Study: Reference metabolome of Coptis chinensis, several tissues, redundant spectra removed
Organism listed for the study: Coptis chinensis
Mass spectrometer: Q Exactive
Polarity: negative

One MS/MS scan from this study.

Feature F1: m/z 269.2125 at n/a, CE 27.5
{59.014, 1} "C2H3O2-" / {71.050, 1} "C4H7O- (loss of C12H22O2)" / {115.040, 1} "C5H7O3- (loss of C11H22)" / {139.113, 1} "C9H15O- (loss of C7H14O2)" / {155.143, 1} "C10H19O- (loss of C6H10O2)" / {195.176, 1} "C13H23O- (loss of C3H6O2)" / {223.208, 1} "C15H27O- (loss of CH2O2)" / {225.222, 2} "C15H29O- (loss of CO2)" / {251.202, 3} "C16H27O2- (loss of H2O)" / {269.213, 100} "C16H29O3- (precursor)"
Interpretation: Ion formula C16H29O3-; adduct and structure open. Likely class: Fatty Acyls.
